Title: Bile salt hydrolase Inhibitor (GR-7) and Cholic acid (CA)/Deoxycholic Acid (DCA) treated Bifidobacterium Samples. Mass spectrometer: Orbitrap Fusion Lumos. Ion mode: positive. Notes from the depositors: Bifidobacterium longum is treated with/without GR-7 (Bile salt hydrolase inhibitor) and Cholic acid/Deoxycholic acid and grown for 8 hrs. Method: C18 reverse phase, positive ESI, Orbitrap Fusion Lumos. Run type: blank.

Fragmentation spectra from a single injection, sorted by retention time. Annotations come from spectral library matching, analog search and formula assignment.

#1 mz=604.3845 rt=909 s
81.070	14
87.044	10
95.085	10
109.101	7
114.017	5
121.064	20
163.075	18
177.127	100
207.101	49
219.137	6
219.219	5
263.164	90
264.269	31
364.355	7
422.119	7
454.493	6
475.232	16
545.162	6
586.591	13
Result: Ion formula C34H54NO8+; adduct and structure open.
Assigned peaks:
475.232 C26H35O8+ loss of C8H19N
264.269 C18H34N+
263.164 C16H23O3+
219.137 C14H19O2+
207.101 C12H15O3+
177.127 C12H17O+
163.075 C10H11O2+
121.064 C8H9O+
109.101 C8H13+
95.085 C7H11+
87.044 C4H7O2+
81.070 C6H9+

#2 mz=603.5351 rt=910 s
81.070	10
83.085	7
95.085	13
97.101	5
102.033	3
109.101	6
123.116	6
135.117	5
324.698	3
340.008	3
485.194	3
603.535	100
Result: Ion formula C39H71O4+; adduct and structure open. Class: Glycerolipids.
Assigned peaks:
603.535 C39H71O4+ precursor
135.117 C10H15+
123.116 C9H15+
109.101 C8H13+
97.101 C7H13+
95.085 C7H11+
83.085 C6H11+
81.070 C6H9+

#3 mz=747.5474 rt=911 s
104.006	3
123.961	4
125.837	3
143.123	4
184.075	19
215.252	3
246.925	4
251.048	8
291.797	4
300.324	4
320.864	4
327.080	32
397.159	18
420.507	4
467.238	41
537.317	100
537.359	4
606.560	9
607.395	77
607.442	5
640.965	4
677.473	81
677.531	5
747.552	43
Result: Unassigned.

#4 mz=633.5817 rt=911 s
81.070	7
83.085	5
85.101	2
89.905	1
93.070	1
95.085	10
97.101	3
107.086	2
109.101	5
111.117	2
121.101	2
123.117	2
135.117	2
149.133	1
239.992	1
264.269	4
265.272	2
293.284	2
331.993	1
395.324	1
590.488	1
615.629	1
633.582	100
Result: Likely formula C41H78O5 ([M+H-H2O]+, ion C41H77O4+). Class: Glycerolipids.
Assigned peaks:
633.582 C41H77O4+ precursor
293.284 C20H37O+
149.133 C11H17+
135.117 C10H15+
123.117 C9H15+
121.101 C9H13+
111.117 C8H15+
109.101 C8H13+
107.086 C8H11+
97.101 C7H13+
95.085 C7H11+
93.070 C7H9+
85.101 C6H13+
83.085 C6H11+
81.070 C6H9+

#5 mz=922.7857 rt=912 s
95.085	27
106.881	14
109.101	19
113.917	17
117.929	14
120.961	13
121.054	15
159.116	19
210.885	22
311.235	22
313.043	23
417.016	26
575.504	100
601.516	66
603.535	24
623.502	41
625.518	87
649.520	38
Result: triacylglycerol; TG 56:7; C59H100O6; [M+NH4]+. Sum composition; the individual chains are not resolved.
Assigned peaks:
649.520 C43H69O4+
625.518 C41H69O4+
623.502 C41H67O4+
603.535 C39H71O4+
575.504 C37H67O4+
159.116 C12H15+
109.101 C8H13+
95.085 C7H11+

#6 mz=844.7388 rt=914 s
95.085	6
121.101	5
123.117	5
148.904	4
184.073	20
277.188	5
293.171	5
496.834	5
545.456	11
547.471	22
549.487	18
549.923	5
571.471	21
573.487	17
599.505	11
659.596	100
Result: triacylglycerol; TG 50:4; C53H94O6; [M+NH4]+.
Assigned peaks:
659.596 C43H79O4+ loss of C10H19NO2
573.487 C37H65O4+
571.471 C37H63O4+
549.487 C35H65O4+
547.471 C35H63O4+
545.456 C35H61O4+
123.117 C9H15+
121.101 C9H13+
95.085 C7H11+

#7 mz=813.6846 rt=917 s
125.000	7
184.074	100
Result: Fragments are those of a sphingomyelin. Mass fits SM 42:2;O2, C47H93N2O6P, as [M+H]+.
Assigned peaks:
184.074 C5H15NO4P+
125.000 C2H6O4P+

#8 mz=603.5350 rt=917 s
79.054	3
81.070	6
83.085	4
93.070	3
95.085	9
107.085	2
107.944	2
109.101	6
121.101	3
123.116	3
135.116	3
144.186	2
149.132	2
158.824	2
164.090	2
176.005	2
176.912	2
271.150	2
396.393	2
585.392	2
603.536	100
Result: Likely formula C39H72O5 ([M+H-H2O]+, ion C39H71O4+). Class: Glycerolipids.
Assigned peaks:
603.536 C39H71O4+ precursor
149.132 C11H17+
135.116 C10H15+
123.116 C9H15+
121.101 C9H13+
109.101 C8H13+
107.085 C8H11+
95.085 C7H11+
93.070 C7H9+
83.085 C6H11+
81.070 C6H9+
79.054 C6H7+

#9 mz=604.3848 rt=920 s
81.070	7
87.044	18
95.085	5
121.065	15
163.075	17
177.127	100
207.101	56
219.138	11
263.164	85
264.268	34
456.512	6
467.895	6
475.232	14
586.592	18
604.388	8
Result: Ion formula C34H54NO8+; adduct and structure open. Class: Benzene and substituted derivatives.
Assigned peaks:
604.388 C34H54NO8+ precursor
475.232 C26H35O8+ loss of C8H19N
264.268 C18H34N+
263.164 C16H23O3+
219.138 C14H19O2+
207.101 C12H15O3+
177.127 C12H17O+
163.075 C10H11O2+
121.065 C8H9O+
95.085 C7H11+
87.044 C4H7O2+
81.070 C6H9+

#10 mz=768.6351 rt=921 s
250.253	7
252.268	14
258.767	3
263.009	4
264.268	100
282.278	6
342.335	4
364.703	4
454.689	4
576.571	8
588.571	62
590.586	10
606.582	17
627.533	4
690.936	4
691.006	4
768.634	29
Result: Fragments are those of a hexosylceramide. Mass fits HexCer 18:1;O2/21:1, C45H85NO8, as [M+H]+.
Assigned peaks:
768.634 C45H86NO8+ precursor
606.582 C39H76NO3+ loss of C6H10O5
590.586 C39H76NO2+ loss of C6H10O6
588.571 C39H74NO2+ loss of C6H12O6
576.571 C38H74NO2+ loss of C7H12O6
342.335 C21H44NO2+
282.278 C18H36NO+
264.268 C18H34N+
252.268 C17H34N+
250.253 C17H32N+

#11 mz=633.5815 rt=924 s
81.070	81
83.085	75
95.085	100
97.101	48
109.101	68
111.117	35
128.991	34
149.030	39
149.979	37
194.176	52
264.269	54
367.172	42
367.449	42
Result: Ion formula C41H77O4+; adduct and structure open.
Assigned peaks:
111.117 C8H15+
109.101 C8H13+
97.101 C7H13+
95.085 C7H11+
83.085 C6H11+
81.070 C6H9+

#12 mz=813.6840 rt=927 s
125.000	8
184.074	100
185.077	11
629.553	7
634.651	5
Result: [M+H]+ of SM 42:2;O2, C47H93N2O6P (rule-based lipid annotation). Sum composition; the individual chains are not resolved.
Assigned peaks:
184.074 C5H15NO4P+
125.000 C2H6O4P+

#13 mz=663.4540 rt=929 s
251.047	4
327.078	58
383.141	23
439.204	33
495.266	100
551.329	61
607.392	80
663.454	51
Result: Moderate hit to Tris(2,4-di-tert-butylphenyl)phosphate, CC(C)(C)c1ccc(OP(=O)(Oc2ccc(C(C)(C)C)cc2C(C)(C)C)Oc2ccc(C(C)(C)C)cc2C(C)(C)C)c(C(C)(C)C)c1; C42H63O4P as [M+H]+. The formula is firmer than the structure.
Assigned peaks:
663.454 C42H64O4P+ precursor
607.392 C38H56O4P+ loss of C4H8
551.329 C34H48O4P+ loss of C8H16
495.266 C30H40O4P+ loss of C12H24
439.204 C26H32O4P+
383.141 C22H24O4P+

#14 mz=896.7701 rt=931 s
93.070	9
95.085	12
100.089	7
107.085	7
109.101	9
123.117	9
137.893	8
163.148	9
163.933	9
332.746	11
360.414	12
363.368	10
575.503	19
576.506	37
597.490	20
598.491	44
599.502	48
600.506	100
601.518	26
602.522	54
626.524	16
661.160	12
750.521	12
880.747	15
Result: [M+NH4]+ of TG 54:6, C57H98O6 (rule-based lipid annotation).
Assigned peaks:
601.518 C39H69O4+
599.502 C39H67O4+
575.503 C37H67O4+
163.148 C12H19+
123.117 C9H15+
109.101 C8H13+
107.085 C8H11+
95.085 C7H11+
93.070 C7H9+

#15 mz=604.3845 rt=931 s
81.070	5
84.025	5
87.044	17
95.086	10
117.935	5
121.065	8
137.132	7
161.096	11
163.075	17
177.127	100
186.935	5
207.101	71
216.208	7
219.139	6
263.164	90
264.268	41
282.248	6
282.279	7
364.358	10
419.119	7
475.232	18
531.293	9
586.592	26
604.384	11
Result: Ion formula C34H54NO8+; adduct and structure open. Class: Benzene and substituted derivatives.
Assigned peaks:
604.384 C34H54NO8+ precursor
475.232 C26H35O8+ loss of C8H19N
282.279 C18H36NO+
264.268 C18H34N+
263.164 C16H23O3+
219.139 C14H19O2+
207.101 C12H15O3+
177.127 C12H17O+
163.075 C10H11O2+
161.096 C11H13O+
137.132 C10H17+
121.065 C8H9O+
95.086 C7H11+
87.044 C4H7O2+
81.070 C6H9+

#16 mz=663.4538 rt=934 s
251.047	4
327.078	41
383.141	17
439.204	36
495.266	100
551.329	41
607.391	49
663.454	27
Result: Neutral formula C42H63O4P ([M+H]+); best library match Tris(2,4-di-tert-butylphenyl)phosphate, SMILES c1cc(C(C)(C)C)cc(C(C)(C)C)c1OP(=O)(Oc1ccc(C(C)(C)C)cc1C(C)(C)C)Oc1ccc(C(C)(C)C)cc1C(C)(C)C. Belongs to Organic phosphoric acids and derivatives.
Assigned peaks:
663.454 C42H64O4P+ precursor
607.391 C38H56O4P+ loss of C4H8
551.329 C34H48O4P+ loss of C8H16
495.266 C30H40O4P+ loss of C12H24
439.204 C26H32O4P+
383.141 C22H24O4P+

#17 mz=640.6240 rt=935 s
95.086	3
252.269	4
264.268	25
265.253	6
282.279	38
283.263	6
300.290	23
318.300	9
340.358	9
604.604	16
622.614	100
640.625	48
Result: Ion formula C40H82NO4+; adduct and structure open. Class: Sphingolipids.
Assigned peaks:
640.625 C40H82NO4+ precursor
622.614 C40H80NO3+ loss of H2O
340.358 C22H46NO+
318.300 C18H40NO3+
300.290 C18H38NO2+
283.263 C18H35O2+
282.279 C18H36NO+
265.253 C18H33O+
264.268 C18H34N+
252.269 C17H34N+

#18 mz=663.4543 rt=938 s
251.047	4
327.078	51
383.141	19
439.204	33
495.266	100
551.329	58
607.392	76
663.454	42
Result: Neutral formula C42H63O4P ([M+H]+); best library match Tris(2,4-di-tert-butylphenyl)phosphate, SMILES CC(C)(C)c1ccc(OP(=O)(Oc2ccc(C(C)(C)C)cc2C(C)(C)C)Oc2ccc(C(C)(C)C)cc2C(C)(C)C)c(C(C)(C)C)c1. Belongs to Organic phosphoric acids and derivatives.
Assigned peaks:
663.454 C42H64O4P+ precursor
607.392 C38H56O4P+ loss of C4H8
551.329 C34H48O4P+ loss of C8H16
495.266 C30H40O4P+ loss of C12H24
439.204 C26H32O4P+
383.141 C22H24O4P+

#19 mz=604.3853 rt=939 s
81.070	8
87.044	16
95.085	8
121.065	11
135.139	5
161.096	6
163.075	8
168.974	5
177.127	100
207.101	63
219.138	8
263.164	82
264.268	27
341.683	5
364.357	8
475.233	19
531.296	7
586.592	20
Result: Ion formula C34H54NO8+; adduct and structure open. Class: Benzene and substituted derivatives.
Assigned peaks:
531.296 C30H43O8+ loss of C4H11N
475.233 C26H35O8+ loss of C8H19N
364.357 C24H46NO+
264.268 C18H34N+
263.164 C16H23O3+
219.138 C14H19O2+
207.101 C12H15O3+
177.127 C12H17O+
163.075 C10H11O2+
161.096 C11H13O+
121.065 C8H9O+
95.085 C7H11+
87.044 C4H7O2+
81.070 C6H9+

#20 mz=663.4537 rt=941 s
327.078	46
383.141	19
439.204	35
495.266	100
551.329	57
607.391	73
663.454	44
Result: Tentative: Tris(2,4-di-tert-butylphenyl)phosphate (C42H63O4P, [M+H]+), C(C)(C)(C)c1ccc(OP(=O)(Oc2ccc(C(C)(C)C)cc2C(C)(C)C)Oc2ccc(C(C)(C)C)cc2C(C)(C)C)c(C(C)(C)C)c1, or a close isomer. Belongs to Organic acids and derivatives > Organic phosphoric acids and derivatives.
Assigned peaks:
663.454 C42H64O4P+ precursor
607.391 C38H56O4P+ loss of C4H8
551.329 C34H48O4P+ loss of C8H16
495.266 C30H40O4P+ loss of C12H24
439.204 C26H32O4P+
383.141 C22H24O4P+

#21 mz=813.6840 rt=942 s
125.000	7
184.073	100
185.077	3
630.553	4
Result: Level 3: SM 42:2;O2 | C47H93N2O6P | [M+H]+. Sum composition; the individual chains are not resolved.
Assigned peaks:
184.073 C5H15NO4P+
125.000 C2H6O4P+

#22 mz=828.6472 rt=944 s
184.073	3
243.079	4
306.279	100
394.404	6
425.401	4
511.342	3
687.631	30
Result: Likely formula C47H90NO8P ([M+H]+, ion C47H91NO8P+). Class: Glycerophospholipids.
Chance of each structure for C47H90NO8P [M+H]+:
CCCCCC=CCC=CCCCCCCCC(=O)NCCOP(=O)(O)OCC(O)COC(=O)CCCCCCCCCCCCCCCCCCCCCCC (0.13)
CCCCCC=CCC=CCCCCCCCC(=O)NCCOP(=O)(O)OCC(COCCCCCCCCCCCCCCCCCC)OC(=O)CCCCC (0.10)
CCCCCC=CCC=CCCCCCCCC(=O)NCCOP(=O)(O)OCC(COCCCCCCCCCCCCCCCC)OC(=O)CCCCCCC (0.06)
none of these (0.71)
Assigned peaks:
394.404 C26H52NO+
306.279 C20H36NO+
